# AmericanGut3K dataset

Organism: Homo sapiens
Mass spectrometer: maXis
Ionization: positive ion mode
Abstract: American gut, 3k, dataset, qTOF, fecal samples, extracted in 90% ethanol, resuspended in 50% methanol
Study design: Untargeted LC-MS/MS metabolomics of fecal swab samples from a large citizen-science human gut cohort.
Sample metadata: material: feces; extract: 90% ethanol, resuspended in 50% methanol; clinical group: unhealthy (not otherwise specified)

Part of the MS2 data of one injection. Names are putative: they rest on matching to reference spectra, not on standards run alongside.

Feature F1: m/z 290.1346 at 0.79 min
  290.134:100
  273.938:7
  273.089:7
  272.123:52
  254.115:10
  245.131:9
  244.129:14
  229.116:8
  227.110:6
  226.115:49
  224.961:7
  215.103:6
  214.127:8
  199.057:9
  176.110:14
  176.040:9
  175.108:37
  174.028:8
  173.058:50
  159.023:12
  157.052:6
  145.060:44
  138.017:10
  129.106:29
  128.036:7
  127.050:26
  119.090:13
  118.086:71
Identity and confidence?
C11H20N3O6+; most likely C11H19N3O6 as [M+H]+. No structure assigned. (p = 0.95).
Ranked candidates for C11H19N3O6 [M+H]+: Asp-Gly-Val, CC(C)C(NC(=O)CNC(=O)C(N)CC(=O)O)C(=O)O: 49%; other: 51%
Peak formulas, by exact mass: m/z 118.086 C5H12NO2+; m/z 127.050 C5H7N2O2+; m/z 145.060 C5H9N2O3+; m/z 173.058 C9H7N3O+•; m/z 174.028 C5H6N2O5+•; m/z 175.108 C7H15N2O3+; m/z 215.103 C9H15N2O4+ (C2H5NO2 lost); m/z 244.129 C10H18N3O4+ (CH2O2 lost); m/z 272.123 C11H18N3O5+ (H2O lost); m/z 290.134 precursor

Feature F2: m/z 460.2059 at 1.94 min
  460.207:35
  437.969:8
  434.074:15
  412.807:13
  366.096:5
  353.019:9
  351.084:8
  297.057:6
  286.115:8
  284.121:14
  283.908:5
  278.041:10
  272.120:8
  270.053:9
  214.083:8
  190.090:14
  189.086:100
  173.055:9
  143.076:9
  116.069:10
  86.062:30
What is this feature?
No annotation.

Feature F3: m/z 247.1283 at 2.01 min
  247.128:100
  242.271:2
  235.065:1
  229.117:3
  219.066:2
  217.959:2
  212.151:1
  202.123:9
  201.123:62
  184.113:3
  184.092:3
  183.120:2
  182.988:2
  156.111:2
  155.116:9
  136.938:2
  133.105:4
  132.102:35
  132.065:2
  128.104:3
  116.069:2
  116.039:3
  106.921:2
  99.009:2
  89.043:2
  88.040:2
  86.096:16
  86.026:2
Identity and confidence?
Ion formula C10H19N2O5+; adduct and structure open. Another ion of the same compound would help confirm this. (p = 0.90).
Peak formulas, by exact mass: m/z 86.096 C5H12N+; m/z 132.102 C6H14NO2+; m/z 201.123 C9H17N2O3+ (CH2O2 lost); m/z 229.117 C10H17N2O4+ (H2O lost); m/z 247.128 precursor

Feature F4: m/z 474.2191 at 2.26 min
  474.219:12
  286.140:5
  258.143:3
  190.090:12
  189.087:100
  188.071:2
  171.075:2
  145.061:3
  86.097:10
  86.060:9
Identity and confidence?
C19H32N5O9+; most likely C19H31N5O9 as [M+H]+. No structure assigned. (p = 0.93).
Peak formulas, by exact mass: m/z 86.060 C4H8NO+; m/z 86.097 C5H12N+; m/z 189.087 C7H13N2O4+; m/z 286.140 C12H20N3O5+

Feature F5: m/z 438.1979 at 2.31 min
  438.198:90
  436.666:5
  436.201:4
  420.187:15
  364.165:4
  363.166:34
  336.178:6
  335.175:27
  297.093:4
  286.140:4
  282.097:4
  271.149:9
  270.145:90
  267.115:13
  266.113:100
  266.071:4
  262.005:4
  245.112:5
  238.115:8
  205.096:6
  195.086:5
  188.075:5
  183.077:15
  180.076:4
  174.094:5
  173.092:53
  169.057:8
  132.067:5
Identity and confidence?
C19H28N5O7+; most likely C19H27N5O7 as [M+H]+. No structure assigned. Likely class: Polypeptides. (p = 0.93).
Ranked candidates for C19H27N5O7 [M+H]+: O=C(O)CNC(=O)C1CCCN1C(=O)C1CCCN1C(=O)CNC(=O)C1CCC(=O)N1 (in silico): 19%; other: 81%
Peak formulas, by exact mass: m/z 173.092 C7H13N2O3+; m/z 195.086 C7H15O6+; m/z 205.096 C11H13N2O2+; m/z 266.071 C6H12N5O7+; m/z 266.113 C12H16N3O4+; m/z 270.145 C12H20N3O4+; m/z 282.097 C13H16NO6+; m/z 363.166 C17H23N4O5+ (C2H5NO2 lost); m/z 420.187 C19H26N5O6+ (H2O lost); m/z 438.198 precursor

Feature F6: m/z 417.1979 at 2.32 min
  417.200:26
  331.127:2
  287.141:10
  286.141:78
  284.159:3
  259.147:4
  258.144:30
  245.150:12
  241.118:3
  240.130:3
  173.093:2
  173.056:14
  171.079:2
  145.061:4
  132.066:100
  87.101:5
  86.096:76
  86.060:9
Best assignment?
C17H29N4O8+; most likely C17H28N4O8 as [M+H]+. No structure assigned. Likely class: Carboxylic acids and derivatives. (p = 0.99).
Ranked candidates for C17H28N4O8 [M+H]+: CCC(C)C(NC(=O)C(CC(=O)O)NC(=O)CN)C(=O)N1CC(O)CC1C(=O)O (in silico): 7%; CC(C)CC(NC(=O)CNC(=O)C(N)CC(=O)O)C(=O)N1CC(O)CC1C(=O)O (in silico): 7%; CCC(C)C(NC(=O)CNC(=O)C(N)CC(=O)O)C(=O)N1CC(O)CC1C(=O)O (in silico): 4%; other: 82%
Peak formulas, by exact mass: m/z 86.060 C4H8NO+; m/z 86.096 C5H12N+; m/z 132.066 C5H10NO3+; m/z 173.056 C6H9N2O4+; m/z 245.150 C11H21N2O4+; m/z 258.144 C11H20N3O4+

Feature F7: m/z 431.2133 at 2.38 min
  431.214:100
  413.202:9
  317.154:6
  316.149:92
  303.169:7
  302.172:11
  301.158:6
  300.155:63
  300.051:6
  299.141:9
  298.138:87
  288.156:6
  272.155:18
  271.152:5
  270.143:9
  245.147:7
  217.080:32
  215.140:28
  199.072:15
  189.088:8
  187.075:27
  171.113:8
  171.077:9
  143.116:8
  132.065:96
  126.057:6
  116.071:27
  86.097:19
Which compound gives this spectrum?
C18H31N4O8+; most likely C18H30N4O8 as [M+H]+. No structure assigned. (p = 0.98).
Peak formulas, by exact mass: m/z 86.097 C5H12N+; m/z 116.071 C5H10NO2+; m/z 132.065 C5H10NO3+; m/z 171.077 C7H11N2O3+; m/z 171.113 C8H15N2O2+; m/z 187.075 C12H11O2+; m/z 199.072 C8H11N2O4+; m/z 215.140 C10H19N2O3+; m/z 288.156 C12H22N3O5+; m/z 298.138 C13H20N3O5+; m/z 300.155 C13H22N3O5+; m/z 303.169 C17H23N2O3+; m/z 316.149 C13H22N3O6+; m/z 413.202 C18H29N4O7+ (H2O lost); m/z 431.214 precursor

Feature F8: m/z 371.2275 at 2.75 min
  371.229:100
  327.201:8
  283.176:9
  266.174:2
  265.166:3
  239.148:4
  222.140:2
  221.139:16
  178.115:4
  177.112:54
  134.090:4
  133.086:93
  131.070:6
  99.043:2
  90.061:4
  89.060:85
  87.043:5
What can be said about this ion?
Ion formula C16H35O9+; adduct and structure open. Likely class: Organooxygen compounds. (p = 0.99).
Peak formulas, by exact mass: m/z 87.043 C4H7O2+; m/z 89.060 C4H9O2+; m/z 131.070 C6H11O3+; m/z 133.086 C6H13O3+; m/z 177.112 C8H17O4+; m/z 221.139 C10H21O5+; m/z 239.148 C10H23O6+; m/z 327.201 C14H31O8+ (C2H4O lost); m/z 371.229 precursor

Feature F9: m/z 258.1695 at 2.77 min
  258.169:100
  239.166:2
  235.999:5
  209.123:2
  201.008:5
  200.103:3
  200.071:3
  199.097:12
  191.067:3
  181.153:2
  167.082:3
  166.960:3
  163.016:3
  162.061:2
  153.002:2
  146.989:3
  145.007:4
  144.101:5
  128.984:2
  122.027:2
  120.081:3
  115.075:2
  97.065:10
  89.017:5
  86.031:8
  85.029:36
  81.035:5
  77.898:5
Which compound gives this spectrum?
Fragments are those of a acylcarnitine. Mass fits CAR 6:1, C13H23NO4, as [M+H]+.
Peak formulas, by exact mass: m/z 85.029 C4H5O2+; m/z 97.065 C6H9O+; m/z 115.075 C6H11O2+; m/z 120.081 C8H10N+; m/z 144.101 C7H14NO2+; m/z 258.169 precursor

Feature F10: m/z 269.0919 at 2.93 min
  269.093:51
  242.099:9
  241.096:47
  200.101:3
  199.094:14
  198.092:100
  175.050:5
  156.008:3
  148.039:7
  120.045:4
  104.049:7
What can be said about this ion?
Ion formula C15H13N2O3+; adduct and structure open. Likely class: Azolidines. (p = 1.00).
Peak formulas, by exact mass: m/z 104.049 C7H6N+; m/z 148.039 C8H6NO2+; m/z 175.050 C9H7N2O2+ (C6H6O lost); m/z 198.092 C13H12NO+ (C2HNO2 lost); m/z 241.096 C14H13N2O2+ (CO lost); m/z 269.093 precursor

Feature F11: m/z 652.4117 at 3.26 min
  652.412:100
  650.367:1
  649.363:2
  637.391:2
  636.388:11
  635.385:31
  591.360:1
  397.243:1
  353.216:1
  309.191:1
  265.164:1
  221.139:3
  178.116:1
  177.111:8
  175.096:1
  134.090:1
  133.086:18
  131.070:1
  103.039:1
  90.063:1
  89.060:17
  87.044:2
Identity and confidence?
Formula C28H58O15, ion [M+NH4]+. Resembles HO-PEG14-OH (OCCOCCOCCOCCOCCOCCOCCOCCOCCOCCOCCOCCOCCOCCO) but not peak for peak; possibly an isomer.
Peak formulas, by exact mass: m/z 87.044 C4H7O2+; m/z 89.060 C4H9O2+; m/z 131.070 C6H11O3+; m/z 133.086 C6H13O3+; m/z 175.096 C8H15O4+; m/z 177.111 C8H17O4+; m/z 353.216 C16H33O8+; m/z 635.385 C28H59O15+ (NH3 lost); m/z 652.412 precursor

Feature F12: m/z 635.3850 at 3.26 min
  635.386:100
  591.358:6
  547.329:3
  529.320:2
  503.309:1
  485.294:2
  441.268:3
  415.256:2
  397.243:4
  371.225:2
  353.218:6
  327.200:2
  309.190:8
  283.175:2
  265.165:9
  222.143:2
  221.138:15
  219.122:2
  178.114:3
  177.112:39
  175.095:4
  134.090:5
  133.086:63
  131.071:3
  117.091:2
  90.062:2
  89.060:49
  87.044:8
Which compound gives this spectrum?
Ion formula C28H59O15+; adduct and structure open. Likely class: Organooxygen compounds. (p = 0.99) Possibly an in-source product of F11.
Peak formulas, by exact mass: m/z 87.044 C4H7O2+; m/z 89.060 C4H9O2+; m/z 131.071 C6H11O3+; m/z 133.086 C6H13O3+; m/z 175.095 C8H15O4+; m/z 177.112 C8H17O4+; m/z 221.138 C10H21O5+; m/z 265.165 C12H25O6+; m/z 309.190 C14H29O7+; m/z 353.218 C16H33O8+; m/z 397.243 C18H37O9+; m/z 441.268 C20H41O10+; m/z 547.329 C24H51O13+ (C4H8O2 lost); m/z 591.358 C26H55O14+ (C2H4O lost); m/z 635.386 precursor

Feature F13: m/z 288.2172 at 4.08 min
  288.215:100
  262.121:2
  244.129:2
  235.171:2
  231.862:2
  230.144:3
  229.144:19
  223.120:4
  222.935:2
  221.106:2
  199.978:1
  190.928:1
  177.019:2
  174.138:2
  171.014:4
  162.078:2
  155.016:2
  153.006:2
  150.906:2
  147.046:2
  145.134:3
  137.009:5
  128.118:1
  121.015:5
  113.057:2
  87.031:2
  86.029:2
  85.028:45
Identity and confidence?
Ion formula C15H30NO4+; adduct and structure open. Likely class: Fatty Acyls. (p = 1.00).
Peak formulas, by exact mass: m/z 85.028 C4H5O2+; m/z 229.144 C12H21O4+ (C3H9N lost); m/z 288.215 precursor

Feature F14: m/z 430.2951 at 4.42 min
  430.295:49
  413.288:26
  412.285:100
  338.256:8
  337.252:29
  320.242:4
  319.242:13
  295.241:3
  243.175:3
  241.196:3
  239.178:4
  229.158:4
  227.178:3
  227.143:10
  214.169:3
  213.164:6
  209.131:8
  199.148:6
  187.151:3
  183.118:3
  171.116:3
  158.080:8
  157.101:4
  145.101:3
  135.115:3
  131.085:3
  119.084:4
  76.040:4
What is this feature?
Ion formula C26H40NO4+; adduct and structure open. Likely class: Steroids and steroid derivatives. (p = 1.00).
Peak formulas, by exact mass: m/z 158.080 C7H12NO3+; m/z 199.148 C15H19+; m/z 227.143 C16H19O+; m/z 229.158 C16H21O+; m/z 319.242 C24H31+; m/z 337.252 C24H33O+ (C2H7NO3 lost); m/z 412.285 C26H38NO3+ (H2O lost); m/z 430.295 precursor

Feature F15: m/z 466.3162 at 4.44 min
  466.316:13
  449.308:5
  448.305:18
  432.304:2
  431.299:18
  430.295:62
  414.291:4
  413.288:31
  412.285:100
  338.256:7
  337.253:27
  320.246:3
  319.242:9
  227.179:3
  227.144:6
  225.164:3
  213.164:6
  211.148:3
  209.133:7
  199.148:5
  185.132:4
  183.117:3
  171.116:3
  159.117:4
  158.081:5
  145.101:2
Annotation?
[M+H]+ of glycocholic acid (C26H43NO6); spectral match. CC(CCC(=O)NCC(=O)O)C1CCC2C3C(O)CC4CC(O)CCC4(C)C3CC(O)C12C. (Lipids and lipid-like molecules > Steroids and steroid derivatives).
Peak formulas, by exact mass: m/z 158.081 C7H12NO3+ (piece *C(C)CCC(=O)NCC(=O)O); m/z 159.117 C12H15+; m/z 171.116 C13H15+; m/z 183.117 C14H15+; m/z 185.132 C14H17+; m/z 199.148 C15H19+; m/z 209.133 C16H17+; m/z 211.148 C16H19+; m/z 213.164 C16H21+; m/z 225.164 C17H21+; m/z 227.144 C16H19O+; m/z 227.179 C17H23+; m/z 319.242 C24H31+; m/z 337.253 C24H33O+; m/z 412.285 C26H38NO3+ (3 H2O lost); m/z 430.295 C26H40NO4+ (2 H2O lost); m/z 448.305 C26H42NO5+ (H2O lost); m/z 466.316 precursor

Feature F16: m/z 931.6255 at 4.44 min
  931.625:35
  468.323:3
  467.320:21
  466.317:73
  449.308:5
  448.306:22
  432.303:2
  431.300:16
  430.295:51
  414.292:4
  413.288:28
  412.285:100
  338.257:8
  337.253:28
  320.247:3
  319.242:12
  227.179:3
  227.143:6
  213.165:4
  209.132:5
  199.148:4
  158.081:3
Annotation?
Ion formula C52H87N2O12+; adduct and structure open. Likely class: Steroids and steroid derivatives. (p = 1.00).
Peak formulas, by exact mass: m/z 209.132 C16H17+; m/z 227.143 C16H19O+; m/z 319.242 C24H31+; m/z 337.253 C24H33O+; m/z 412.285 C26H38NO3+; m/z 430.295 C26H40NO4+; m/z 448.306 C26H42NO5+; m/z 466.317 C26H44NO6+; m/z 931.625 precursor

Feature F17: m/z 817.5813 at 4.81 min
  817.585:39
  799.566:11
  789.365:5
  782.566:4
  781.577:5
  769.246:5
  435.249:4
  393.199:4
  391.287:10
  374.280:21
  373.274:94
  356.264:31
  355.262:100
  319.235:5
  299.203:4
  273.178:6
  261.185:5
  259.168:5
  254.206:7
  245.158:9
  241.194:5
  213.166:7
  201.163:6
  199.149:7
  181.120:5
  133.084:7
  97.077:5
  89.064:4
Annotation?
Ion formula C48H81O10+; adduct and structure open. Likely class: Steroids and steroid derivatives. (p = 1.00).
Ranked candidates for C24H40O5 [2M+H]+: cholic acid, CC(CCC(=O)O)C1CCC2C3C(O)CC4CC(O)CCC4(C)C3CC(O)C12C: 30%; other: 70%
Peak formulas, by exact mass: m/z 201.163 C15H21+; m/z 241.194 C18H25+; m/z 259.168 C17H23O2+; m/z 261.185 C17H25O2+; m/z 355.262 C24H35O2+; m/z 373.274 C24H37O3+; m/z 799.566 C48H79O9+ (H2O lost); m/z 817.585 precursor

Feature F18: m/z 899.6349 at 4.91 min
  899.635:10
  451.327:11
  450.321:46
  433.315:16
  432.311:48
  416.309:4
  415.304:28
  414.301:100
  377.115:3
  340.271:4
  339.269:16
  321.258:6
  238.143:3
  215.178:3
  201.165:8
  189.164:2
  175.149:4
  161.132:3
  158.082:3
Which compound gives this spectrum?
Ion formula C52H87N2O10+; adduct and structure open. Likely class: Steroids and steroid derivatives. (p = 1.00).
Peak formulas, by exact mass: m/z 321.258 C24H33+; m/z 339.269 C24H35O+; m/z 414.301 C26H40NO3+; m/z 432.311 C26H42NO4+; m/z 450.321 C26H44NO5+; m/z 451.327 C23H47O8+; m/z 899.635 precursor

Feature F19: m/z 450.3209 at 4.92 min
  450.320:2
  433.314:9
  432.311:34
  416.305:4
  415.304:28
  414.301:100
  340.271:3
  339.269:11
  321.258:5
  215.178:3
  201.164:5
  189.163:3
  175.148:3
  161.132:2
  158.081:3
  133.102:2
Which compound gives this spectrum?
Glycoursodeoxycholic acid, C26H43NO5, [M+H]+, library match (level 2). SMILES CC(CCC(=O)NCC(=O)O)C1CCC2C3C(O)CC4CC(O)CCC4(C)C3CCC12C Could also be Glycohyodeoxycholic acid (CC(CCC(=O)NCC(=O)O)C1CCC2C3CC(O)C4CC(O)CCC4(C)C3CCC12C). Class: Steroids and steroid derivatives.
Peak formulas, by exact mass: m/z 158.081 C7H12NO3+; m/z 161.132 C12H17+; m/z 175.148 C13H19+; m/z 189.163 C14H21+; m/z 201.164 C15H21+; m/z 215.178 C16H23+; m/z 321.258 C24H33+; m/z 339.269 C24H35O+; m/z 414.301 C26H40NO3+ (2 H2O lost); m/z 432.311 C26H42NO4+ (H2O lost); m/z 450.320 precursor

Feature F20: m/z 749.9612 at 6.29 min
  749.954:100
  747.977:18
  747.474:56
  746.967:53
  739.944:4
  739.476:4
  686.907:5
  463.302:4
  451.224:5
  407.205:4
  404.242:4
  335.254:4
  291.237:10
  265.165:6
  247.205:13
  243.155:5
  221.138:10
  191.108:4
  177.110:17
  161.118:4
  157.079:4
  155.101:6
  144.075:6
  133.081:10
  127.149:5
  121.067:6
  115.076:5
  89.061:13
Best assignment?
Not annotated.

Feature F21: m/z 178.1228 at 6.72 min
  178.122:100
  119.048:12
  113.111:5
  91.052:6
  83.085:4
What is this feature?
Ion formula C11H16NO+; adduct and structure open. (p = 0.99).
Peak formulas, by exact mass: m/z 83.085 C6H11+ (C5H5NO lost); m/z 119.048 C8H7O+ (C3H9N lost); m/z 178.122 precursor
